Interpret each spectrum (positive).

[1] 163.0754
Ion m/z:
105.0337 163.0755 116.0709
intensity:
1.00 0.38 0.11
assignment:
[C7H5O+ loss of C3H6O] [C10H11O2+ precursor] -
Interpretation: The ion is C10H11O2+. Confidence 1.00. Elutes at 4.4 min.
Structure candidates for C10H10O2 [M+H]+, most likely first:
  Benzoylacetone, CC(=O)CC(=O)c1ccccc1 (48%)
  Allyl benzoate, C=CCOC(=O)c1ccccc1 (10%)
  other (42%)

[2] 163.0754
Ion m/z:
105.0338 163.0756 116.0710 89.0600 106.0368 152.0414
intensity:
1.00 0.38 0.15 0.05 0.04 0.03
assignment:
[C7H5O+ loss of C3H6O] [C10H11O2+ precursor] - - - -
Interpretation: The ion is C10H11O2+. Confidence 1.00. Elutes at 4.5 min.
Structure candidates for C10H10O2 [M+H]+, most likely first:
  Benzoylacetone, CC(=O)CC(=O)c1ccccc1 (48%)
  Allyl benzoate, C=CCOC(=O)c1ccccc1 (10%)
  other (42%)

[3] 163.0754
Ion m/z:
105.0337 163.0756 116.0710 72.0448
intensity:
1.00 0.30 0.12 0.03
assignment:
[C7H5O+ loss of C3H6O] [C10H11O2+ precursor] - -
Interpretation: The ion is C10H11O2+. Confidence 1.00. Elutes at 4.6 min.
Structure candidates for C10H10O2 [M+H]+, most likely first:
  Benzoylacetone, CC(=O)CC(=O)c1ccccc1 (48%)
  Allyl benzoate, C=CCOC(=O)c1ccccc1 (10%)
  other (42%)

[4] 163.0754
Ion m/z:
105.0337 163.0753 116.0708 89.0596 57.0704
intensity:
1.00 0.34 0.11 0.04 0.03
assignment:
[C7H5O+ loss of C3H6O] [C10H11O2+ precursor] - - -
Interpretation: The ion is C10H11O2+. Confidence 1.00. Elutes at 4.9 min.
Structure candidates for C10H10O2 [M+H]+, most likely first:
  Benzoylacetone, CC(=O)CC(=O)c1ccccc1 (48%)
  Allyl benzoate, C=CCOC(=O)c1ccccc1 (10%)
  other (42%)

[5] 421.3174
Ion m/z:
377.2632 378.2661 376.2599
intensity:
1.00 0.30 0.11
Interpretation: Unknown. Elutes at 4.9 min.

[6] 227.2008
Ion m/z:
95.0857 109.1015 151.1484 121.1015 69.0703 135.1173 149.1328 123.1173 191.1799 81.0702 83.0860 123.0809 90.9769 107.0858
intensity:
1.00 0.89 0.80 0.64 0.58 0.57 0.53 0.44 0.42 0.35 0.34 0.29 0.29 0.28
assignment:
[C7H11+] [C8H13+] [C11H19+ loss of C3H8O2] [C9H13+] [C5H9+] - [C11H17+ loss of C3H10O2] [C9H15+] [C14H23+ loss of 2 H2O] [C6H9+] [C6H11+] [C8H11O+] - [C8H11+]
Interpretation: The ion is C14H27O2+. Confidence 1.00. Elutes at 5.1 min.

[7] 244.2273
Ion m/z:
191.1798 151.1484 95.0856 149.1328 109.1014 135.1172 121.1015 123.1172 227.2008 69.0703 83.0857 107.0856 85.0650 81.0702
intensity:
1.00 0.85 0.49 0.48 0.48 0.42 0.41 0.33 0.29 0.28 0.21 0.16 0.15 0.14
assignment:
[C14H23+ loss of 2 H2O + NH3] [C11H19+ loss of C3H11NO2] [C7H11+] [C11H17+ loss of C3H13NO2] [C8H13+] - [C9H13+] [C9H15+] [C14H27O2+ loss of NH3] [C5H9+] [C6H11+] [C8H11+] [C5H9O+] [C6H9+]
Interpretation: The ion is C14H30NO2+. Confidence 1.00. Elutes at 5.1 min.

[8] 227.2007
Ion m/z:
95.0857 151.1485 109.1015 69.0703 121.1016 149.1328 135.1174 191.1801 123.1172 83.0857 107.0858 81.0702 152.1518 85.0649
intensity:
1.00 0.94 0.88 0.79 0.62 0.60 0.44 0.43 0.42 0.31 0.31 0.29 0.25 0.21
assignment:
[C7H11+] [C11H19+ loss of C3H8O2] [C8H13+] [C5H9+] [C9H13+] [C11H17+ loss of C3H10O2] - [C14H23+ loss of 2 H2O] [C9H15+] [C6H11+] [C8H11+] [C6H9+] - [C5H9O+]
Interpretation: C14H27O2+; most likely C14H26O2 as [M+H]+. No structure assigned. Confidence 0.94. Elutes at 5.1 min.

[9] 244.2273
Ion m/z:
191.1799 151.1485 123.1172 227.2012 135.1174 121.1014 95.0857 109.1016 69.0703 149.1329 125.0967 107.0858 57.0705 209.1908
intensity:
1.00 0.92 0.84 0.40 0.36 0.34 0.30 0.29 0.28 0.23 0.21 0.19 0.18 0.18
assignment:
[C14H23+ loss of 2 H2O + NH3] [C11H19+ loss of C3H11NO2] [C9H15+] [C14H27O2+ loss of NH3] - [C9H13+] [C7H11+] [C8H13+] [C5H9+] [C11H17+ loss of C3H13NO2] [C8H13O+] [C8H11+] [C4H9+] [C14H25O+ loss of H2O + NH3]
Interpretation: The ion is C14H30NO2+. Confidence 1.00. Elutes at 5.2 min.

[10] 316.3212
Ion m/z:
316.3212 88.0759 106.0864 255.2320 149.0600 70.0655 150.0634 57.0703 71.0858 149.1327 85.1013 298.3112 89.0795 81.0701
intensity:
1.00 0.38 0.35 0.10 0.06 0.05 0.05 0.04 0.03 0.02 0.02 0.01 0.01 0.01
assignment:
[C19H42NO2+ precursor] - - - - - - [C4H9+] [C5H11+] [C11H17+] [C6H13+] - - -
Interpretation: The ion is C19H42NO2+. Confidence 1.00. Elutes at 5.2 min.

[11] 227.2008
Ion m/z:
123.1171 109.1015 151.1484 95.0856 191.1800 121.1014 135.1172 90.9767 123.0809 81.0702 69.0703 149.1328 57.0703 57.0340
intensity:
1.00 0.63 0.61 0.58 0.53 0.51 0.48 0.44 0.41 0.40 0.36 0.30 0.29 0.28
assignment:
[C9H15+] [C8H13+] [C11H19+ loss of C3H8O2] [C7H11+] [C14H23+ loss of 2 H2O] [C9H13+] - - [C8H11O+] [C6H9+] [C5H9+] [C11H17+ loss of C3H10O2] [C4H9+] [C3H5O+]
Interpretation: C14H27O2+; most likely C14H26O2 as [M+H]+. No structure assigned. Confidence 0.93. Elutes at 5.3 min.

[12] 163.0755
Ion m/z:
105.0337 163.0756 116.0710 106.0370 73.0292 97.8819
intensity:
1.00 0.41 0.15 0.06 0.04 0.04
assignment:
[C7H5O+ loss of C3H6O] [C10H11O2+ precursor] - - [C3H5O2+ loss of C7H6] -
Interpretation: The ion is C10H11O2+. Confidence 1.00. Elutes at 5.6 min.
Structure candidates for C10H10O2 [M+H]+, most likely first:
  Benzoylacetone, CC(=O)CC(=O)c1ccccc1 (48%)
  Allyl benzoate, C=CCOC(=O)c1ccccc1 (10%)
  other (42%)

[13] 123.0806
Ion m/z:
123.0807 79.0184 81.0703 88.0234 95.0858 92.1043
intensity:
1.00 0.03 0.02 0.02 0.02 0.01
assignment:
[C8H11O+ precursor] [C5H3O+ loss of C3H8] [C6H9+ loss of C2H2O] - [C7H11+ loss of CO] -
Interpretation: C8H11O+; most likely C8H10O as [M+H]+. No structure assigned. Confidence 0.91. Elutes at 5.6 min.
Structure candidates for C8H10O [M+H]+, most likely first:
  4-Methylbenzyl alcohol, Cc1ccc(CO)cc1 (25%)
  other (75%)

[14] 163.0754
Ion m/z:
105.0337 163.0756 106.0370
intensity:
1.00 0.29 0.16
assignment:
[C7H5O+ loss of C3H6O] [C10H11O2+ precursor] -
Interpretation: The ion is C10H11O2+. Possibly formed in the source. Confidence 1.00. Elutes at 6.0 min.

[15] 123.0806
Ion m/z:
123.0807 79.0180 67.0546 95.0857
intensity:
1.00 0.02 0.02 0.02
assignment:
[C8H11O+ precursor] [C5H3O+ loss of C3H8] [C5H7+ loss of C3H4O] [C7H11+ loss of CO]
Interpretation: C8H11O+; most likely C8H10O as [M+H]+. No structure assigned. Confidence 0.97. Elutes at 6.6 min.
Structure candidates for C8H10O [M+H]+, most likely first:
  2-Phenylethanol, OCCc1ccccc1 (32%)
  4-Methylbenzyl alcohol, Cc1ccc(CO)cc1 (14%)
  2-Methylbenzyl alcohol, Cc1ccccc1CO (6%)
  other (48%)

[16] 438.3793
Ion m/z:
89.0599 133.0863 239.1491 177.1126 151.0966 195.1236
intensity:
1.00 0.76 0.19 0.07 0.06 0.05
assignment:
- - [C10H23O6+] - [C6H15O4+] [C8H19O5+]
Interpretation: C23H52NO6+; most likely C23H48O6 as [M+NH4]+. No structure assigned. Confidence 0.90. Elutes at 6.7 min.
Structure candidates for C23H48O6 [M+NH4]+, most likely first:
  2-[2-[2-[2-(2-tridecoxyethoxy)ethoxy]ethoxy]ethoxy]ethanol, CCCCCCCCCCCCCOCCOCCOCCOCCOCCO (13%)
  CCCCCCCCCCCC(C)OCCOCCOCCOCCOCCO (in silico) (8%)
  CCCCCCCC(CCCCC)OCCOCCOCCOCCOCCO (3%)
  other (76%)

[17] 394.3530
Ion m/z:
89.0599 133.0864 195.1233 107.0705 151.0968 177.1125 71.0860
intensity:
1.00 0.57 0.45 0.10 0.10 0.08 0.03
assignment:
- - [C8H19O5+] [C4H11O3+] [C6H15O4+] - -
Interpretation: C21H48NO5+; most likely C21H44O5 as [M+NH4]+. No structure assigned. Likely class: Organooxygen compounds. Confidence 0.98. Elutes at 6.7 min.
Structure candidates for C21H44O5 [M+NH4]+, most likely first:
  2-[2-[2-(2-tridecoxyethoxy)ethoxy]ethoxy]ethanol, CCCCCCCCCCCCCOCCOCCOCCOCCO (13%)
  2-[2-[2-(2-tridecan-7-yloxyethoxy)ethoxy]ethoxy]ethanol, CCCCCCC(CCCCCC)OCCOCCOCCOCCO (6%)
  CCCCCCCCCCCC(C)OCCOCCOCCOCCO (in silico) (4%)
  other (77%)

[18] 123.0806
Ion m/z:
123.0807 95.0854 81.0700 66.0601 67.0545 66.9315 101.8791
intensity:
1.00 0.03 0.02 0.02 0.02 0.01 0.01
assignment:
[C8H11O+ precursor] [C7H11+ loss of CO] [C6H9+ loss of C2H2O] - [C5H7+ loss of C3H4O] - -
Interpretation: The ion is C8H11O+. Possibly formed in the source. Confidence 1.00. Elutes at 6.8 min.

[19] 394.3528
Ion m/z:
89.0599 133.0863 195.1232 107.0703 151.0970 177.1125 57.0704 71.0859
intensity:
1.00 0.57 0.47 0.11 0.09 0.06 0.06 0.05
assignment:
- - [C8H19O5+] [C4H11O3+] [C6H15O4+] - [C4H9+] [C5H11+]
Interpretation: C21H48NO5+; most likely C21H44O5 as [M+NH4]+. No structure assigned. Confidence 0.98. Elutes at 6.8 min.
Structure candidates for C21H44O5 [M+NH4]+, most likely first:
  2-[2-[2-(2-tridecoxyethoxy)ethoxy]ethoxy]ethanol, CCCCCCCCCCCCCOCCOCCOCCOCCO (13%)
  2-[2-[2-(2-tridecan-7-yloxyethoxy)ethoxy]ethoxy]ethanol, CCCCCCC(CCCCCC)OCCOCCOCCOCCO (6%)
  CCCCCCCCCCCC(C)OCCOCCOCCOCCO (in silico) (4%)
  other (77%)

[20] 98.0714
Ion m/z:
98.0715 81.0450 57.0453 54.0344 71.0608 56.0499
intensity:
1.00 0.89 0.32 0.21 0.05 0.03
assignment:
[C4H8N3+ precursor] [C4H5N2+ loss of NH3] [C2H5N2+ loss of C2H3N] [C3H4N+ loss of CH4N2] [C3H7N2+ loss of HCN] -
Interpretation: The ion is C4H8N3+. Confidence 1.00. Elutes at 7.4 min.

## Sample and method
Organism or sample type: Homo sapiens
Mass spectrometer: Q Exactive
Preparation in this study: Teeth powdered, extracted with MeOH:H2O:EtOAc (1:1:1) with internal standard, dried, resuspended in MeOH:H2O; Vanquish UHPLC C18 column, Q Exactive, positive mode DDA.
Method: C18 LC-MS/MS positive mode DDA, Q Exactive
Material: tooth crown (enamel and dentin)
Treatment: hydrogen peroxide bleaching
Project: phase 3 300 human teeth samples
